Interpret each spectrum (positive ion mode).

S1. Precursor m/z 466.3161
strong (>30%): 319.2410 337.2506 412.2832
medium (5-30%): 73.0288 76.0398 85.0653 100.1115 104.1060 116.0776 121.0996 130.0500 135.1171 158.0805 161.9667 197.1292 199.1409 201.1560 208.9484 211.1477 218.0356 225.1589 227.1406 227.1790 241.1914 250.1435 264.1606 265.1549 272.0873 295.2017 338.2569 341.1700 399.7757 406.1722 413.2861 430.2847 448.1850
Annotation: Composition C26H44NO6+; not identified further. Class: Steroids and steroid derivatives.
Peak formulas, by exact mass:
m/z 412.2832 C26H38NO3+ loss of 3 H2O
m/z 337.2506 C24H33O+ loss of C2H11NO5
m/z 319.2410 C24H31+ loss of C2H13NO6
m/z 250.1435 C14H20NO3+
m/z 227.1790 C17H23+
m/z 211.1477 C16H19+
m/z 158.0805 C7H12NO3+
m/z 135.1171 C10H15+
m/z 85.0653 C5H9O+
m/z 73.0288 C3H5O2+

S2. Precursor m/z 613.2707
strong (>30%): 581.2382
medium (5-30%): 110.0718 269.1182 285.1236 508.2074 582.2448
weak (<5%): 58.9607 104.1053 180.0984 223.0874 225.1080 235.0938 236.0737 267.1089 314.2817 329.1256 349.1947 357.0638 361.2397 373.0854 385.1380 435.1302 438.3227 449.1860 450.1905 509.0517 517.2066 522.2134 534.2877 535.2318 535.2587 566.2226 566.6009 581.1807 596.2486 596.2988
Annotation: Unassigned.

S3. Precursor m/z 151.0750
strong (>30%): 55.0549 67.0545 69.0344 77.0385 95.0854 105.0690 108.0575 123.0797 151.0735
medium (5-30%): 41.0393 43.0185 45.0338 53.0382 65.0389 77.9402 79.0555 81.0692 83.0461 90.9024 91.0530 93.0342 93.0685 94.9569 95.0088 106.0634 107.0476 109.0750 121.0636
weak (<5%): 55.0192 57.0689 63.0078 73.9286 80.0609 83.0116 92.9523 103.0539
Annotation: Composition C9H11O2+; not identified further.
Ranked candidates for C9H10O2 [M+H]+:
CC1=CC(=O)C(C)=C(C)C1=O 9%
CC=Cc1ccc(C)c(=O)o1 (in silico) 3%
none of these 88%
Peak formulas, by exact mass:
m/z 151.0735 C9H11O2+ precursor
m/z 123.0797 C8H11O+ loss of CO
m/z 121.0636 C8H9O+ loss of CH2O
m/z 108.0575 C7H8O+•
m/z 105.0690 C8H9+ loss of CH2O2
m/z 95.0854 C7H11+ loss of C2O2
m/z 93.0342 C6H5O+ loss of C3H6O
m/z 83.0116 C4H3O2+ loss of C5H8
m/z 81.0692 C6H9+ loss of C3H2O2
m/z 77.0385 C6H5+ loss of C3H6O2
m/z 67.0545 C5H7+ loss of C4H4O2
m/z 65.0389 C5H5+ loss of C4H6O2
m/z 55.0549 C4H7+ loss of C5H4O2
m/z 53.0382 C4H5+ loss of C5H6O2
m/z 45.0338 C2H5O+ loss of C7H6O
m/z 43.0185 C2H3O+ loss of C7H8O
m/z 41.0393 C3H5+ loss of C6H6O2

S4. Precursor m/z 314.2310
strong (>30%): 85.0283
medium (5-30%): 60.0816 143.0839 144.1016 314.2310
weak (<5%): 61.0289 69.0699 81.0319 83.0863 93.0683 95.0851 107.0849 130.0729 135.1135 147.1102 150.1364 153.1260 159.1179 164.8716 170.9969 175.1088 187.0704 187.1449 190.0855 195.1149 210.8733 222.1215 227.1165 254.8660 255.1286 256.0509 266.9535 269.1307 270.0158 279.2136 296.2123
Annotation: Lipid: CAR 10:1 (C17H31NO4, [M+H]+).
Peak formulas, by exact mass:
m/z 314.2310 C17H32NO4+ precursor
m/z 144.1016 C7H14NO2+ loss of C10H18O2
m/z 95.0851 C7H11+
m/z 85.0283 C4H5O2+
m/z 83.0863 C6H11+
m/z 60.0816 C3H10N+

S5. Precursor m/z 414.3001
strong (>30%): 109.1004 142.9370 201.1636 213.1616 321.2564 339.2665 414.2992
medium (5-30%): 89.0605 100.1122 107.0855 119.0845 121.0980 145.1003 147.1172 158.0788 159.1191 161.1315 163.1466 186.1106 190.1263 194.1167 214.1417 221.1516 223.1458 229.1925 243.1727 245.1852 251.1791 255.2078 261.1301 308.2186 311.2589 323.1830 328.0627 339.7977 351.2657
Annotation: Composition C26H40NO3+; not identified further.
Ranked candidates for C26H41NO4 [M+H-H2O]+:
CC(CCC(=O)NCC(=O)O)C1CCC2C3CC=C4CC(O)CCC4(C)C3CCC12C 30%
none of these 70%
Peak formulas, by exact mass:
m/z 414.2992 C26H40NO3+ precursor
m/z 339.2665 C24H35O+ loss of C2H5NO2
m/z 321.2564 C24H33+ loss of C2H7NO3
m/z 311.2589 C22H33N+•
m/z 251.1791 C19H23+ loss of C7H17NO3
m/z 201.1636 C15H21+
m/z 194.1167 C11H16NO2+
m/z 161.1315 C12H17+
m/z 147.1172 C11H15+
m/z 145.1003 C11H13+
m/z 119.0845 C9H11+
m/z 109.1004 C8H13+
m/z 107.0855 C8H11+
m/z 100.1122 C6H14N+

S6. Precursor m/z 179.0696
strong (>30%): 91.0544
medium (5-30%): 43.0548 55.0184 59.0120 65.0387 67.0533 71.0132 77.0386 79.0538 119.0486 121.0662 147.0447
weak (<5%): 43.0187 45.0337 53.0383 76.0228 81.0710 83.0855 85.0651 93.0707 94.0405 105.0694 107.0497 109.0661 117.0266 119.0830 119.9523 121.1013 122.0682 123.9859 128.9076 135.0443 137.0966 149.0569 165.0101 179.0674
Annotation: C10H11O3+; most likely C10H10O3 as [M+H]+. No structure assigned.
Ranked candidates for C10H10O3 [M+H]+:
Methyl 4-hydroxycinnamate, COC(=O)C=Cc1ccc(O)cc1 27%
Coniferyl aldehyde, COc1cc(C=CC=O)ccc1O 5%
Morelin, COC(=O)C=Cc1ccccc1O 4%
none of these 64%
Peak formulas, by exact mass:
m/z 147.0447 C9H7O2+ loss of CH4O
m/z 119.0486 C8H7O+ loss of C2H4O2
m/z 91.0544 C7H7+ loss of C3H4O3
m/z 79.0538 C6H7+ loss of C4H4O3
m/z 77.0386 C6H5+ loss of C4H6O3
m/z 71.0132 C3H3O2+ loss of C7H8O
m/z 67.0533 C5H7+ loss of C5H4O3
m/z 65.0387 C5H5+ loss of C5H6O3
m/z 59.0120 C2H3O2+ loss of C8H8O
m/z 55.0184 C3H3O+ loss of C7H8O2
m/z 43.0548 C3H7+ loss of C7H4O3
m/z 43.0187 C2H3O+ loss of C8H8O2

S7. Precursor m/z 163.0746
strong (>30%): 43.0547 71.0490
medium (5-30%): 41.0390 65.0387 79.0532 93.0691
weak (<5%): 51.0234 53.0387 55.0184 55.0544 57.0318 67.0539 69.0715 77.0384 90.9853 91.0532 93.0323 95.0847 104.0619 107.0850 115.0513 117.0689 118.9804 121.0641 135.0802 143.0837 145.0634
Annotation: Best ion formula, uncertain: C10H11O2+.
Peak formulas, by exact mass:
m/z 93.0691 C7H9+ loss of C3H2O2
m/z 91.0532 C7H7+ loss of C3H4O2
m/z 79.0532 C6H7+ loss of C4H4O2
m/z 77.0384 C6H5+ loss of C4H6O2
m/z 71.0490 C4H7O+ loss of C6H4O
m/z 65.0387 C5H5+ loss of C5H6O2
m/z 43.0547 C3H7+ loss of C7H4O2
m/z 41.0390 C3H5+ loss of C7H6O2

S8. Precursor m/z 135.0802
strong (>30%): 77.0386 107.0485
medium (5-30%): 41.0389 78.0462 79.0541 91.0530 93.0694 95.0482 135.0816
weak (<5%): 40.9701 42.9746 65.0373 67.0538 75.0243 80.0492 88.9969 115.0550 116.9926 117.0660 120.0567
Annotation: Composition C9H11O+; not identified further.
Ranked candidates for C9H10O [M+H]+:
anol, CC=Cc1ccc(O)cc1 30%
none of these 70%
Peak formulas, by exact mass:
m/z 135.0816 C9H11O+ precursor
m/z 107.0485 C7H7O+ loss of C2H4
m/z 95.0482 C6H7O+ loss of C3H4
m/z 93.0694 C7H9+ loss of C2H2O
m/z 79.0541 C6H7+ loss of C3H4O
m/z 77.0386 C6H5+ loss of C3H6O
m/z 41.0389 C3H5+ loss of C6H6O

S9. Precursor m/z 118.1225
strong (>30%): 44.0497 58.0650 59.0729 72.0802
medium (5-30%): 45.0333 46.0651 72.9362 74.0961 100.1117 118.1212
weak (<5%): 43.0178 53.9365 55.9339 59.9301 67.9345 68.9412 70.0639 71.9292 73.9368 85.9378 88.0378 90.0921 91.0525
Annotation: Formula C6H15NO, ion [M+H]+. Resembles N,N-Diethylethanolamine (CCN(CC)CCO) but not peak for peak; possibly an isomer.
Peak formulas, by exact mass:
m/z 118.1212 C6H16NO+ precursor
m/z 100.1117 C6H14N+ loss of H2O
m/z 74.0961 C4H12N+ loss of C2H4O
m/z 72.0802 C4H10N+ loss of C2H6O
m/z 58.0650 C3H8N+ loss of C3H8O
m/z 46.0651 C2H8N+ loss of C4H8O
m/z 45.0333 C2H5O+ loss of C4H11N
m/z 44.0497 C2H6N+ loss of C4H10O

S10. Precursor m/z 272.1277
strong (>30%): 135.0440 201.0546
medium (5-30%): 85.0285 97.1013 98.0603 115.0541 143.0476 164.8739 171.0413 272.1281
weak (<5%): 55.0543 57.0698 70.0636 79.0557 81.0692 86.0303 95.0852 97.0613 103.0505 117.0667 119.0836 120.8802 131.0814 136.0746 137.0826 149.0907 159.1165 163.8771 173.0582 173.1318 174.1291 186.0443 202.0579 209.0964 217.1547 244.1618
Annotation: Tentative: Piperyline (C16H17NO3, [M+H]+), O=C(C=CC=Cc1ccc2c(c1)OCO2)N1CCCC1, or a close isomer. Belongs to Organoheterocyclic compounds > Benzodioxoles.
Peak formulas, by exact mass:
m/z 272.1281 C16H18NO3+ precursor
m/z 201.0546 C12H9O3+ loss of C4H9N
m/z 136.0746 C8H10NO+ loss of C8H8O2
m/z 135.0440 C8H7O2+ loss of C8H11NO
m/z 115.0541 C9H7+ loss of C7H11NO3
m/z 98.0603 C5H8NO+ loss of C11H10O2

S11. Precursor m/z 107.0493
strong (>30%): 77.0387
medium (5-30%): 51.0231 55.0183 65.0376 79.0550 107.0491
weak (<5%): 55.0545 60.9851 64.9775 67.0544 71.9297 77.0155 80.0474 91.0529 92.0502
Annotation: Composition C7H7O+; not identified further.
Peak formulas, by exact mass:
m/z 107.0491 C7H7O+ precursor
m/z 79.0550 C6H7+ loss of CO
m/z 77.0387 C6H5+ loss of CH2O
m/z 65.0376 C5H5+ loss of C2H2O
m/z 55.0183 C3H3O+ loss of C4H4
m/z 51.0231 C4H3+ loss of C3H4O

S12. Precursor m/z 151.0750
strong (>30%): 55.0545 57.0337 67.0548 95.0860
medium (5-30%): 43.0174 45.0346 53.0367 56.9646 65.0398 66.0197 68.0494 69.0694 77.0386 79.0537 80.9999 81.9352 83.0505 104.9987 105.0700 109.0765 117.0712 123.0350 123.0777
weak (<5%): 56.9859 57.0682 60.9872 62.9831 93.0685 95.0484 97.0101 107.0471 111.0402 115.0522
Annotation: Composition C9H11O2+; not identified further.
Ranked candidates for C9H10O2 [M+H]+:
2-Ethyl-4-(2-furanyl)-2-propenal, CCC(C=O)=Cc1ccco1 25%
2-(furan-3-ylmethylidene)butanal, CCC(C=O)=Cc1ccoc1 10%
4'-Hydroxypropiophenone, CCC(=O)c1ccc(O)cc1 9%
none of these 56%
Peak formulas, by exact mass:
m/z 105.0700 C8H9+ loss of CH2O2
m/z 95.0860 C7H11+ loss of C2O2
m/z 95.0484 C6H7O+ loss of C3H4O
m/z 79.0537 C6H7+ loss of C3H4O2
m/z 77.0386 C6H5+ loss of C3H6O2
m/z 69.0694 C5H9+ loss of C4H2O2
m/z 67.0548 C5H7+ loss of C4H4O2
m/z 57.0337 C3H5O+ loss of C6H6O
m/z 55.0545 C4H7+ loss of C5H4O2
m/z 43.0174 C2H3O+ loss of C7H8O

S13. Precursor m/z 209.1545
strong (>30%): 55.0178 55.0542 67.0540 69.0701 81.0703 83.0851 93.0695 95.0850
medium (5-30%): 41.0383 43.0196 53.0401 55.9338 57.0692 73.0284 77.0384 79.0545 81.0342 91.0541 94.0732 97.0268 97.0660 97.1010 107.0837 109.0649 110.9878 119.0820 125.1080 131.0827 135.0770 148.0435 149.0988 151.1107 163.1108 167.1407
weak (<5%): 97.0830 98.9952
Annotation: Composition C13H21O2+; not identified further.
Peak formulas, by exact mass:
m/z 163.1108 C11H15O+ loss of C2H6O
m/z 151.1107 C10H15O+ loss of C3H6O
m/z 109.0649 C7H9O+ loss of C6H12O
m/z 97.1010 C7H13+ loss of C6H8O2
m/z 95.0850 C7H11+ loss of C6H10O2
m/z 93.0695 C7H9+ loss of C6H12O2
m/z 91.0541 C7H7+ loss of C6H14O2
m/z 83.0851 C6H11+ loss of C7H10O2
m/z 81.0703 C6H9+ loss of C7H12O2
m/z 81.0342 C5H5O+ loss of C8H16O
m/z 79.0545 C6H7+ loss of C7H14O2
m/z 77.0384 C6H5+ loss of C7H16O2
m/z 73.0284 C3H5O2+ loss of C10H16
m/z 69.0701 C5H9+ loss of C8H12O2
m/z 67.0540 C5H7+ loss of C8H14O2
m/z 57.0692 C4H9+ loss of C9H12O2
m/z 55.0542 C4H7+ loss of C9H14O2
m/z 55.0178 C3H3O+ loss of C10H18O
m/z 41.0383 C3H5+ loss of C10H16O2

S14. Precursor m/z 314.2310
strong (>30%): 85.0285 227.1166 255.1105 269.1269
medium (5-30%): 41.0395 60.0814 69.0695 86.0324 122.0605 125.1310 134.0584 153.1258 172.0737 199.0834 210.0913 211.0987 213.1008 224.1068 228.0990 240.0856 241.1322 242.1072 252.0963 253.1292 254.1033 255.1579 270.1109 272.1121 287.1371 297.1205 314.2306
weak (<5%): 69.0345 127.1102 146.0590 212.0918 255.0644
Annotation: Fragments are those of a acylcarnitine. Mass fits CAR 10:1, C17H31NO4, as [M+H]+.
Peak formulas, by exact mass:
m/z 314.2306 C17H32NO4+ precursor
m/z 255.1579 C14H23O4+ loss of C3H9N
m/z 146.0590 C9H8NO+ loss of C8H24O3
m/z 122.0605 C7H8NO+ loss of C10H24O3
m/z 85.0285 C4H5O2+
m/z 69.0695 C5H9+
m/z 60.0814 C3H10N+
m/z 41.0395 C3H5+

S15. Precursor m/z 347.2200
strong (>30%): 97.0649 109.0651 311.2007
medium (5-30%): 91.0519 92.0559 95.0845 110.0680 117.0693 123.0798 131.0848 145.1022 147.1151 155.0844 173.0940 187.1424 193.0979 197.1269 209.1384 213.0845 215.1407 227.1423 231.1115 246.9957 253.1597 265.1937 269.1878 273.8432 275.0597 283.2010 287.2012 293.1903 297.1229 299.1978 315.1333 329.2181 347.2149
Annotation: Composition C21H31O4+; not identified further. Class: Steroids and steroid derivatives.
Ranked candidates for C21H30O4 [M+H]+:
Algestone, CC(=O)C1(O)C(O)CC2C3CCC4=CC(=O)CCC4(C)C3CCC21C 9%
21-Deoxycortisol, CC(=O)C1(O)CCC2C3CCC4=CC(=O)CCC4(C)C3C(O)CC21C 6%
none of these 85%
Peak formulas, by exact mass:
m/z 311.2007 C21H27O2+ loss of 2 H2O
m/z 293.1903 C21H25O+ loss of 3 H2O
m/z 265.1937 C20H25+ loss of CH6O4
m/z 227.1423 C16H19O+ loss of C5H12O3
m/z 155.0844 C12H11+ loss of C9H20O4
m/z 131.0848 C10H11+
m/z 123.0798 C8H11O+
m/z 117.0693 C9H9+
m/z 109.0651 C7H9O+
m/z 97.0649 C6H9O+
m/z 95.0845 C7H11+

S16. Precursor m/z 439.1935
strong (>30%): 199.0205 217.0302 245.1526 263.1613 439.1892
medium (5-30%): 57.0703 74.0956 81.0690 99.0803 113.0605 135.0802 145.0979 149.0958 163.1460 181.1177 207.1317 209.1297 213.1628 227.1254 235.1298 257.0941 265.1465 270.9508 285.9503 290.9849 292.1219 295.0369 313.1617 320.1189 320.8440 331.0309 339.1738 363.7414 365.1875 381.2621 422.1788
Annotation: Composition C20H32NaO9+; not identified further.
Peak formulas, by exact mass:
m/z 439.1892 C20H32NaO9+ precursor
m/z 313.1617 C14H26NaO6+ loss of C6H6O3
m/z 263.1613 C14H24NaO3+ loss of C6H8O6
m/z 245.1526 C16H21O2+ loss of C4H11NaO7
m/z 235.1298 C12H20NaO3+
m/z 227.1254 C10H20NaO4+
m/z 213.1628 C16H21+
m/z 199.0205 C6H8NaO6+
m/z 149.0958 C10H13O+
m/z 135.0802 C9H11O+
m/z 99.0803 C6H11O+
m/z 81.0690 C6H9+
m/z 57.0703 C4H9+

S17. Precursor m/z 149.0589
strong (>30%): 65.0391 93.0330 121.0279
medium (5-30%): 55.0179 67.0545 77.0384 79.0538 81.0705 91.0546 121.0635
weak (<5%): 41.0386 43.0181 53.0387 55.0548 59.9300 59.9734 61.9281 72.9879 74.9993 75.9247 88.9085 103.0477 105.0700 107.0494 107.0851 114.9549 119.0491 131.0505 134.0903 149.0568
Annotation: Composition C9H9O2+; not identified further.
Ranked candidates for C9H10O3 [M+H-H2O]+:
4-ethoxybenzoic acid, CCOc1ccc(C(=O)O)cc1 7%
2-Ethoxybenzoic acid, CCOc1ccccc1C(=O)O 6%
Ethyl salicylate, CCOC(=O)c1ccccc1O 3%
none of these 84%
Peak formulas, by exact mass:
m/z 121.0279 C7H5O2+ loss of C2H4
m/z 107.0494 C7H7O+ loss of C2H2O
m/z 93.0330 C6H5O+ loss of C3H4O
m/z 91.0546 C7H7+ loss of C2H2O2
m/z 79.0538 C6H7+ loss of C3H2O2
m/z 77.0384 C6H5+ loss of C3H4O2
m/z 67.0545 C5H7+ loss of C4H2O2
m/z 65.0391 C5H5+ loss of C4H4O2
m/z 55.0179 C3H3O+ loss of C6H6O

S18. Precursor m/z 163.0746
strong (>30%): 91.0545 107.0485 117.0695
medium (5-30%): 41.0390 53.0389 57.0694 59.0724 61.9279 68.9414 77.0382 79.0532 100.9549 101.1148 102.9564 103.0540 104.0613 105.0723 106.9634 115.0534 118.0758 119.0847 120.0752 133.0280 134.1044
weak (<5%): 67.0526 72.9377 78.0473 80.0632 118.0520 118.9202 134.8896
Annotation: Composition C10H11O2+; not identified further. May be an in-source fragment.
Peak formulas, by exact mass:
m/z 133.0280 C8H5O2+ loss of C2H6
m/z 119.0847 C9H11+ loss of CO2
m/z 117.0695 C9H9+ loss of CH2O2
m/z 115.0534 C9H7+ loss of CH4O2
m/z 107.0485 C7H7O+ loss of C3H4O
m/z 104.0613 C8H8+•
m/z 103.0540 C8H7+ loss of C2H4O2
m/z 91.0545 C7H7+ loss of C3H4O2
m/z 79.0532 C6H7+ loss of C4H4O2
m/z 77.0382 C6H5+ loss of C4H6O2
m/z 53.0389 C4H5+ loss of C6H6O2
m/z 41.0390 C3H5+ loss of C7H6O2

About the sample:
Organism or sample type: Homo sapiens
MS platform: 6545 Q-TOF LC/MS
Study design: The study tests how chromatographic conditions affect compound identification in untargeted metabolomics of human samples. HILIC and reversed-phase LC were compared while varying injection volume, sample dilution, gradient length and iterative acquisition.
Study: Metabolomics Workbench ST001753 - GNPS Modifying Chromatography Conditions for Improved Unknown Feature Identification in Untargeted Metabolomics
Keywords: GNPS
